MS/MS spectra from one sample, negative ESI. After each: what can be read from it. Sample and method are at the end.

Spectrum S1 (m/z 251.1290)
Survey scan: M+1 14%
**++++ (>50%)** 189.1282 [C13H17O- (loss of CH2O3)]
**+++ (20-50%)** 59.0136 [C2H3O2- (loss of C12H16O2)] 109.0292 [C6H5O2- (loss of C8H14O2)] 132.0578 [C9H8O-•] 179.1074 [C11H15O2- (loss of C3H4O2)] 207.1024 [C12H15O3- (loss of C2H4O)] 251.1287 [precursor]
**++ (5-20%)** 122.0370 [C7H6O2-•] 221.1179 [C13H17O3- (loss of CH2O)]
**+ (<5%)** 79.9571 81.0345 136.8942 150.0317 177.0917
Annotation?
The ion is C14H19O4-. It comes off at 9.3 min. Collision energy 35.

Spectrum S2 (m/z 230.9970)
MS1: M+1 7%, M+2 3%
**++++ (>50%)** 151.0397 [C8H7O3- (loss of SO3)]
**+++ (20-50%)** 92.0265 [C6H4O-•]
**++ (5-20%)** 136.0163 [C7H4O3-•] 230.9967 [precursor]
Annotation?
Likely formula C8H8O6S ([M-H]-, ion C8H7O6S-). It comes off at 9.3 min. Collision energy 35.
Chance of each structure for C8H8O6S [M-H]-: methyl-4-hydroxybenzoate O-sulfate, COC(=O)c1ccc(OS(=O)(=O)O)cc1: 49%; Vanillin-4-sulfate, COc1cc(C=O)ccc1OS(=O)(=O)O: 4%; COC(=O)c1cccc(OS(=O)(=O)O)c1 (in silico): 3%; none of these: 44%

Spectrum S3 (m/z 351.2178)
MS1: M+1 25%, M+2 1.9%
**++++ (>50%)** 271.2066 [C19H27O- (loss of CH4O4)]
**+++ (20-50%)** 189.1282 [C13H17O- (loss of C7H14O4)] 315.1964 [C20H27O3- (loss of 2 H2O)] 333.2070 [C20H29O4- (loss of H2O)]
**++ (5-20%)** 59.0135 [C2H3O2-] 109.0655 [C7H9O-] 113.0969 [C7H13O-] 121.0655 [C8H9O-] 135.0812 [C9H11O-] 161.0970 [C11H13O- (loss of C9H18O4)] 175.1125 [C12H15O- (loss of C8H16O4)] 217.1595 [C15H21O- (loss of C5H10O4)] 233.1180 [C14H17O3- (loss of C6H14O2)] 235.1336 [C14H19O3- (loss of C6H12O2)]
Best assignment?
Prostaglandin E2, C20H32O5, [M-H]-, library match (level 2). SMILES C(=O)(O)CCCC=CCC1C(=O)CC(O)C1C=CC(O)CCCCC Ambiguous: prostaglandin h2 (CCCCCC(O)C=CC1C2CC(OO2)C1CC=CCCCC(=O)O) fits too. Class: Fatty Acyls. It comes off at 9.3 min. Collision energy 35.

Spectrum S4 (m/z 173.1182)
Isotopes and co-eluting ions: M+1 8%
**++++ (>50%)** 127.1126 [C8H15O- (loss of CH2O2)] 173.1180 [precursor]
**+++ (20-50%)** 85.9463 93.0343 [C6H5O- (loss of C3H12O2)] 101.9413
**++ (5-20%)** 52.8971 57.0343 [C3H5O- (loss of C6H12O2)] 73.9703 83.9305 95.8860 99.0813 [C6H11O- (loss of C3H6O2)] 99.9258 130.8869 145.0656
What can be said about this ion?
The ion is C9H17O3-. It comes off at 9.4 min. Collision energy 35.

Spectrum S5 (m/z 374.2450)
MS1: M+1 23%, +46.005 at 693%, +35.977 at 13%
**++++ (>50%)** 374.2449 [precursor]
**+ (<5%)** 101.0606 [C5H9O2-] 232.1091 [C12H14N3O2- (loss of C9H18O)] 289.1795 [C18H25O3- (loss of C3H7N3)] 290.1873 [C16H24N3O2- (loss of C5H8O)] 316.1667 [C17H22N3O3- (loss of C4H10)] 358.2131 [C20H28N3O3- (loss of CH4)]
Which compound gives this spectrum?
The ion is C21H32N3O3-. Likely class: Benzene and substituted derivatives. It comes off at 9.5 min. Collision energy 35.

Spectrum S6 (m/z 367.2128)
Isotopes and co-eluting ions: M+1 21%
**++++ (>50%)** 275.1652 [C17H23O3- (loss of C3H8O3)]
**+++ (20-50%)** 83.0136 [C4H3O2-] 231.1752 [C16H23O- (loss of C4H8O5)]
**++ (5-20%)** 59.0136 [C2H3O2-] 91.0398 [C3H7O3-] 174.1048 [C12H14O-•] 175.1125 [C12H15O- (loss of C8H16O5)] 177.1282 [C12H17O- (loss of C8H14O5)] 193.1596 [C13H21O- (loss of C7H10O5)] 218.0945 [C13H14O3-•]
**+ (<5%)** 136.0891
Which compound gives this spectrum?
Likely formula C20H32O6 ([M-H]-, ion C20H31O6-). Likely class: Prenol lipids. It comes off at 9.5 min. Collision energy 35.

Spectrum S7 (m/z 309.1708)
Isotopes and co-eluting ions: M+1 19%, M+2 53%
**++++ (>50%)** 99.0085 [C4H3O3-] 152.0840 [C9H12O2-•] 209.1545 [C13H21O2- (loss of C4H4O3)]
**+++ (20-50%)** 207.0512 249.0983 309.1711 [precursor]
**++ (5-20%)** 117.0191 [C4H5O4- (loss of C13H20O)] 137.0605 [C8H9O2- (loss of C9H16O3)] 151.0398 [C8H7O3- (loss of C9H18O2)] 190.0999 252.1003 265.1808 [C16H25O3- (loss of CO2)]
**+ (<5%)** 96.9599 247.1702 [C16H23O2- (loss of CH2O3)]
What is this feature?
Likely formula C17H26O5 ([M-H]-, ion C17H25O5-). It comes off at 9.6 min. Collision energy 35.

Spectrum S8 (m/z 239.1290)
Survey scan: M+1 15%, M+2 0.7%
**++++ (>50%)** 195.1388 [C12H19O2- (loss of CO2)]
**+++ (20-50%)** 139.0398 [C7H7O3- (loss of C6H12O)] 154.0632 [C8H10O3-•]
**++ (5-20%)** 101.0605 [C5H9O2- (loss of C8H10O2)] 109.0655 [C7H9O- (loss of C6H10O3)] 111.0812 [C7H11O- (loss of C6H8O3)] 138.0684 167.1439 [C11H19O- (loss of C2O3)]
**+ (<5%)** 95.0499 102.9564 179.1076 [C11H15O2- (loss of C2H4O2)] 182.0582 239.1287 [precursor]
What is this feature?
Likely formula C13H20O4 ([M-H]-, ion C13H19O4-). It comes off at 9.6 min. Collision energy 35.
Chance of each structure for C13H20O4 [M-H]-: CC(C)CC(=O)C1=C(O)C(CC(C)C)OC1=O: 7%; CC(C)(C)C(=O)C1(O)OC(=O)C=C1C(C)(C)C (in silico): 7%; none of these: 86%

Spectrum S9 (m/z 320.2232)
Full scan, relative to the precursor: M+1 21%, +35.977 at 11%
**++++ (>50%)** 100.0401 [C4H6NO2-] 320.2231 [precursor]
**+++ (20-50%)** 102.0557 [C4H8NO2-]
**+ (<5%)** 58.0296 [C2H4NO-] 82.0294 84.0451 174.9559
Best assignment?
Likely formula C19H31NO3 ([M-H]-, ion C19H30NO3-). Likely class: Benzene and substituted derivatives. It comes off at 9.7 min. Collision energy 35.
Chance of each structure for C19H31NO3 [M-H]-: CC(C)(C)c1cc(CCC(=O)NCCO)cc(C(C)(C)C)c1O: 49%; none of these: 51%

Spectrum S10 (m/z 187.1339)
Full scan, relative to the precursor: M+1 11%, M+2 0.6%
**++++ (>50%)** 141.1282 [C9H17O- (loss of CH2O2)] 187.1337 [precursor]
**++ (5-20%)** 139.1125 [C9H15O- (loss of CH4O2)]
Annotation?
The ion is C10H19O3-. Likely class: Fatty Acyls. It comes off at 9.7 min. Collision energy 35.

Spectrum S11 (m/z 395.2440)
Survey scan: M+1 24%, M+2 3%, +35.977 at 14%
**++++ (>50%)** 59.0136 [C2H3O2-] 395.2437 [precursor]
**+++ (20-50%)** 277.1808 [C17H25O3- (loss of C5H10O3)]
**++ (5-20%)** 135.0660 [C5H11O4-] 177.0766 [C7H13O5-]
**+ (<5%)** 87.0449 [C4H7O2-] 205.1596
What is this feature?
The ion is C22H35O6-. It comes off at 9.7 min. Collision energy 35.

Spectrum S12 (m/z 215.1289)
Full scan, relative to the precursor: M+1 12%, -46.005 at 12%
**++++ (>50%)** 101.0605 [C5H9O2- (loss of C6H10O2)]
Annotation?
The ion is C11H19O4-. It comes off at 9.7 min. Collision energy 35.

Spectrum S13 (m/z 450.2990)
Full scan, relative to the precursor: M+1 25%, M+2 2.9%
**++++ (>50%)** 78.9588 [O3P-] 450.2989 [precursor]
**+++ (20-50%)** 140.0115 [C2H7NO4P-] 196.0378 [C5H11NO5P-] 253.2536 [C17H33O- (loss of C5H12NO5P)]
**++ (5-20%)** 152.9955 [C3H6O5P-] 281.2486 [C18H33O2- (loss of C4H12NO4P)] 282.2520
**+ (<5%)** 50.0328 122.0007 149.9901 167.0109 312.0824 389.2456 [C20H38O5P- (loss of C2H7NO)]
What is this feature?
The ion is C22H45NO6P-. Likely class: Glycerophospholipids. It comes off at 9.7 min. Collision energy 35.

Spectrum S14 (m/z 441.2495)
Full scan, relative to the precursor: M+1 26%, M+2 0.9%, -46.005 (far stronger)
**++++ (>50%)** 59.0136 [C2H3O2-] 395.2437 [C22H35O6- (loss of CH2O2)]
**+++ (20-50%)** 277.1807 [C17H25O3- (loss of C6H12O5)]
**++ (5-20%)** 135.0660 [C5H11O4-] 177.0765 [C7H13O5-]
**+ (<5%)** 396.2470
Which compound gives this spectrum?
The ion is C23H37O8-. It comes off at 9.7 min. Collision energy 35.

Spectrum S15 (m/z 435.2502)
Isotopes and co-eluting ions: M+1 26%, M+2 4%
**++++ (>50%)** 277.1811 [C17H25O3- (loss of C6H10N2O3)]
**+++ (20-50%)** 59.0136 [C2H3O2-] 435.2503 [precursor]
**++ (5-20%)** 205.1598 [C14H21O-] 233.1912 [C16H25O-]
**+ (<5%)** 157.0618
Which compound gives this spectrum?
Likely formula C23H36N2O6 ([M-H]-, ion C23H35N2O6-). Likely class: Carboxylic acids and derivatives. It comes off at 9.8 min. Collision energy 35.
Chance of each structure for C23H36N2O6 [M-H]-: CC(C)(C)c1cc(CCC(=O)OCCNC(=O)C(=O)NCCO)cc(C(C)(C)C)c1O (in silico): 22%; none of these: 78%

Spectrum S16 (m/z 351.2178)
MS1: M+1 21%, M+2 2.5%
**++++ (>50%)** 59.0136 [C2H3O2-]
**+++ (20-50%)** 277.1808 [C17H25O3- (loss of C3H6O2)] 351.2176 [precursor]
Best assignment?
The ion is C20H31O5-. It comes off at 9.8 min. Collision energy 35.

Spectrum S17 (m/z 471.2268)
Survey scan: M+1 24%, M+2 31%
**++++ (>50%)** 277.1808 [C17H25O3- (loss of C6H11ClN2O3)] 435.2499 [C23H35N2O6- (loss of HCl)]
**+++ (20-50%)** 59.0135 [C2H3O2-] 96.9598
**++ (5-20%)** 205.1596 [C14H21O-] 311.1689
**+ (<5%)** 157.0618 [C6H9N2O3-] 233.1912 [C16H25O-]
Annotation?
Likely formula C23H36N2O6 ([M+Cl]-, ion C23H36ClN2O6-). Likely class: Carboxylic acids and derivatives. It comes off at 9.8 min. Collision energy 35.
Chance of each structure for C23H36N2O6 [M+Cl]-: CC(C)(C)c1cc(CCC(=O)OCCNC(=O)C(=O)NCCO)cc(C(C)(C)C)c1O (in silico): 21%; none of these: 79%

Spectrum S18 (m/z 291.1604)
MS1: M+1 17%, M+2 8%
**++++ (>50%)** 263.1651 [C16H23O3- (loss of CO)] 291.1600 [precursor]
**++ (5-20%)** 79.9571 160.0891 [C11H12O-•] 162.1049 205.1592 [C14H21O- (loss of C3H2O3)] 219.1756 [C15H23O- (loss of C2O3)] 231.0876 235.1704 [C15H23O2- (loss of C2O2)] 245.1547 [C16H21O2- (loss of CH2O2)] 247.1709 [C16H23O2- (loss of CO2)]
**+ (<5%)** 188.1618 228.8436 277.0370
What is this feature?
The ion is C17H23O4-. It comes off at 9.8 min. Collision energy 35.

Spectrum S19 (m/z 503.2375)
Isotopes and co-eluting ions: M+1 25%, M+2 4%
**++++ (>50%)** 277.1808 [C17H25O3-] 299.1627 [C17H24NaO3-] 457.2319 [C23H34N2NaO6- (loss of CH2O2)]
**+++ (20-50%)** 197.0541 [C6H10N2NaO4-]
**++ (5-20%)** 59.0135 [C2H3O2-] 86.0243 [C3H4NO2-] 102.0558 [C4H8NO2-] 110.9753 116.9281 195.0385 [C6H8N2NaO4-] 239.0649 [C8H12N2NaO5-] 320.2226 [C19H30NO3- (loss of C5H6NNaO5)] 342.2049 [C19H29NNaO3- (loss of C5H7NO5)] 435.2501 [C23H35N2O6- (loss of CHNaO2)]
Best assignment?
The ion is C24H36N2NaO8-. Likely class: Carboxylic acids and derivatives. Another ion of the same compound would help confirm this. It comes off at 9.8 min. Collision energy 35.

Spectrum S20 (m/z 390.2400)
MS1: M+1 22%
**++++ (>50%)** 390.2398 [precursor]
**++ (5-20%)** 175.0147 248.1040 [C12H14N3O3- (loss of C9H18O)] 305.1744 [C18H25O4- (loss of C3H7N3)] 372.2291 [C21H30N3O3- (loss of H2O)]
**+ (<5%)** 100.0765 [C5H10NO-] 232.0852 [C12H12N2O3-•] 289.1557 [C16H21N2O3- (loss of C5H11NO)]
Annotation?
Likely formula C21H33N3O4 ([M-H]-, ion C21H32N3O4-). It comes off at 9.9 min. Collision energy 35.
Chance of each structure for C21H33N3O4 [M-H]-: CC(C)(C)C(=O)Nc1cc(NC(=O)C(C)(C)C)c(O)c(NC(=O)C(C)(C)C)c1 (in silico): 14%; CC(C)(C)NC(=O)c1cc(NC(=O)C(C)(C)C)c(O)c(NC(=O)C(C)(C)C)c1: 6%; CC(C)(C)NC(=O)c1cc(NC(=O)C(C)(C)C)cc(NC(=O)C(C)(C)C)c1O: 3%; none of these: 77%

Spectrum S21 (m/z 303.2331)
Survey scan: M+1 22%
**++++ (>50%)** 303.2328 [precursor]
**++ (5-20%)** 59.0135 [C2H3O2-] 259.2430 [C19H31- (loss of CO2)]
**+ (<5%)** 71.0135 [C3H3O2-] 79.9570 83.0500 [C5H7O-] 96.9597 163.0759 [C10H11O2- (loss of C10H20)] 177.0915 [C11H13O2- (loss of C9H18)] 205.1960 [C15H25- (loss of C5H6O2)] 231.2115 [C17H27- (loss of C3H4O2)] 285.2221 [C20H29O- (loss of H2O)]
What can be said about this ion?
Lipid FA 20:4 (C20H32O2, [M-H]-), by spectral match. (fatty acid). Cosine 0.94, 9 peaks. It comes off at 9.9 min. Collision energy 35.

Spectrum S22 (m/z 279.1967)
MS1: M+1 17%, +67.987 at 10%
**++++ (>50%)** 59.0136 [C2H3O2-] 135.1177 [C10H15- (loss of C7H12O3)] 179.1077 [C11H15O2- (loss of C6H12O)] 217.1961 [C16H25- (loss of CH2O3)] 261.1855 [C17H25O2- (loss of H2O)] 279.1963 [precursor]
**+++ (20-50%)** 96.9600 113.0968 [C7H13O- (loss of C10H14O2)] 163.1490 [C12H19- (loss of C5H8O3)] 189.1644 [C14H21- (loss of C3H6O3)]
**++ (5-20%)** 94.0795 99.0812 100.9335 147.8094
Annotation?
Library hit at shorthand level: FA 17:3;O | C17H28O3 | [M-H]-. Belongs to fatty acid. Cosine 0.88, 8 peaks. It comes off at 10.1 min. Collision energy 35.

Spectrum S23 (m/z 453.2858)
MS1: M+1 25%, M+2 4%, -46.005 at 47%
**++++ (>50%)** 407.2801 [C24H39O5- (loss of CH2O2)]
**+++ (20-50%)** 96.9598
**+ (<5%)** 152.9956 408.2834
Annotation?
The ion is C25H41O7-. Likely class: Steroids and steroid derivatives. It comes off at 10.2 min. Collision energy 35.

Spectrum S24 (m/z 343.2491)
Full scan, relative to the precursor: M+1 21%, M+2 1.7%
**++++ (>50%)** 315.2539 [C18H35O4- (loss of CO)]
**++ (5-20%)** 297.2431 [C18H33O3- (loss of CH2O2)] 343.2487 [precursor]
**+ (<5%)** 313.2378
What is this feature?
The ion is C19H35O5-. Likely class: Fatty Acyls. It comes off at 10.2 min. Collision energy 35.

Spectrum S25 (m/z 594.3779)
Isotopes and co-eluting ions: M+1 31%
**++++ (>50%)** 309.2798 [C20H37O2-]
**+++ (20-50%)** 534.3563 [C27H53NO7P- (loss of C2H4O2)]
**++ (5-20%)** 78.9588 [O3P-] 224.0692 [C7H15NO5P-]
Annotation?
[M+HCOO]- of LPC 20:1, C28H56NO7P (rule-based lipid annotation). It comes off at 10.2 min. Collision energy 35.

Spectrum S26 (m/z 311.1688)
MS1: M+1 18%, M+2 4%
**++++ (>50%)** 311.1686 [precursor]
**+++ (20-50%)** 183.0120 [C8H7O3S- (loss of C9H20)]
**++ (5-20%)** 184.0198 [C8H8O3S-•]
**+ (<5%)** 146.9609 174.9559 197.0276 [C9H9O3S- (loss of C8H18)]
What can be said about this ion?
Likely formula C17H28O3S ([M-H]-, ion C17H27O3S-). Likely class: Benzene and substituted derivatives. It comes off at 10.3 min. Collision energy 35.
Chance of each structure for C17H28O3S [M-H]-: 4-undecan-3-ylbenzenesulfonic acid, CCCCCCCCC(CC)c1ccc(S(=O)(=O)O)cc1: 13%; 4-undecan-6-ylbenzenesulfonic acid, CCCCCC(CCCCC)c1ccc(S(=O)(=O)O)cc1: 11%; C11-LAS, CCCCCCC(CCCC)c1ccc(S(=O)(=O)O)cc1: 7%; 4-undecan-2-ylbenzenesulfonic acid, CCCCCCCCCC(C)c1ccc(S(=O)(=O)O)cc1: 7%; none of these: 62%

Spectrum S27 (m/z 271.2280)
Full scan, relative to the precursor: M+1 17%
**++++ (>50%)** 271.2278 [precursor]
**+ (<5%)** 57.0345 [C3H5O-] 113.0969 [C7H13O- (loss of C9H18O2)] 225.2221 [C15H29O- (loss of CH2O2)] 253.2172 [C16H29O2- (loss of H2O)] 269.2115
Annotation?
The ion is C16H31O3-. Likely class: Fatty Acyls. It comes off at 10.4 min. Collision energy 35.

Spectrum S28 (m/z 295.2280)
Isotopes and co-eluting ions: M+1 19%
**++++ (>50%)** 295.2277 [precursor]
**+++ (20-50%)** 277.2171 [C18H29O2- (loss of H2O)]
**++ (5-20%)** 171.1024 [C9H15O3- (loss of C9H16)] 195.1388 [C12H19O2- (loss of C6H12O)]
**+ (<5%)** 59.0135 [C2H3O2-] 113.0969 [C7H13O- (loss of C11H18O2)]
Identity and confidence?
The ion is C18H31O3-. Likely class: Fatty Acyls. It comes off at 10.4 min. Collision energy 35.

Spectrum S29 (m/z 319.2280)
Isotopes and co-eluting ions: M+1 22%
**++++ (>50%)** 59.0136 [C2H3O2-] 175.1490 [C13H19- (loss of C7H12O3)] 219.1388 [C14H19O2- (loss of C6H12O)] 257.2274 [C19H29- (loss of CH2O3)] 301.2172 [C20H29O2- (loss of H2O)] 319.2278 [precursor]
**+++ (20-50%)** 113.0969 [C7H13O-] 121.1020 [C9H13- (loss of C11H18O3)] 203.1802 [C15H23- (loss of C5H8O3)]
**++ (5-20%)** 99.0813 [C6H11O-] 139.1126 [C9H15O- (loss of C11H16O2)] 149.1333 [C11H17- (loss of C9H14O3)] 167.1076 [C10H15O2- (loss of C10H16O)] 275.2380 [C19H31O- (loss of CO2)]
What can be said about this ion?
[M-H]- of FA 20:4;O, C20H32O3; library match, given at the level the spectrum supports. Class: fatty acid. It comes off at 10.5 min. Collision energy 35.

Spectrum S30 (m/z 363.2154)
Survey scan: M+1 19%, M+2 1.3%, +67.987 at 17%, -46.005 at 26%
**++++ (>50%)** 295.2278 [C18H31O3- (loss of CHNaO2)]
**+++ (20-50%)** 96.9598 277.2172 [C18H29O2- (loss of CH3NaO3)] 317.2098 [C18H30NaO3- (loss of CH2O2)]
**++ (5-20%)** 113.0969 [C7H13O-] 158.9784 171.1028 [C9H15O3- (loss of C10H17NaO2)] 195.1387 [C12H19O2- (loss of C7H13NaO3)] 227.2023 363.2179 [precursor]
**+ (<5%)** 57.0342 147.1174 [C11H15-] 158.8665 177.8165
Identity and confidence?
The ion is C19H32NaO5-. Likely class: Fatty Acyls. Another ion of the same compound would help confirm this. It comes off at 10.5 min. Collision energy 35.

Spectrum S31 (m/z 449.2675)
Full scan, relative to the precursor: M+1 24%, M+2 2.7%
**++++ (>50%)** 281.2485 [C18H33O2- (loss of C4H9O5P)]
**++ (5-20%)** 78.9587 [O3P-] 110.9850 [CH4O4P-] 167.0112 [C4H8O5P-] 403.1805 449.2676 [precursor]
**+ (<5%)** 253.2166
Which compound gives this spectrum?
Likely formula C22H43O7P ([M-H]-, ion C22H42O7P-). Likely class: Glycerophospholipids. It comes off at 10.5 min. Collision energy 35.
Chance of each structure for C22H43O7P [M-H]-: CCCCCCCCC=CCCCCCCCC(=O)OCC(O)COP(=O)(O)OC: 47%; CCCCCCCCC=CCCCCCCCC(=O)OC(CO)COP(=O)(O)OC: 17%; (2-methoxy-3-phosphonooxypropyl) (Z)-octadec-9-enoate, CCCCCCCCC=CCCCCCCCC(=O)OCC(COP(=O)(O)O)OC: 4%; none of these: 32%

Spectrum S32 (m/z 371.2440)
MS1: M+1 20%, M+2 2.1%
**++++ (>50%)** 315.2539 [C18H35O4- (loss of C2O2)]
**+++ (20-50%)** 297.2431 [C18H33O3- (loss of C2H2O3)]
**++ (5-20%)** 343.2491 [C19H35O5- (loss of CO)]
**+ (<5%)** 96.9598
Annotation?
Likely formula C20H36O6 ([M-H]-, ion C20H35O6-). It comes off at 10.5 min. Collision energy 35.

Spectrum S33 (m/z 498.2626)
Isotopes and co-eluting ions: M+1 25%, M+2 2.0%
**++++ (>50%)** 301.2171 [C20H29O2- (loss of C5H12NO5P)]
**++ (5-20%)** 59.0135 [C2H3O2-] 78.9588 [O3P-] 96.9597 140.0117 [C2H7NO4P-] 214.0484 [C5H13NO6P-] 257.2272 [C19H29-] 498.2614 [precursor]
**+ (<5%)** 79.9571 196.0379 203.1803 [C15H23-]
Annotation?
[M-H]- of LPE 20:5, C25H42NO7P (rule-based lipid annotation). It comes off at 10.5 min. Collision energy 35.

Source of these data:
Sample origin: Homo sapiens
MS platform: Thermo Fusion Tribrid Orbitrap
This injection: material: colon biopsy; clinical group: ulcerative colitis; treatment: before FMT-AID; factor: Pre-FMT; chromatography: Reversed phase; ACQUITY UPLC CSH C18 (100 x 1 mm, 1.7 um)
Study: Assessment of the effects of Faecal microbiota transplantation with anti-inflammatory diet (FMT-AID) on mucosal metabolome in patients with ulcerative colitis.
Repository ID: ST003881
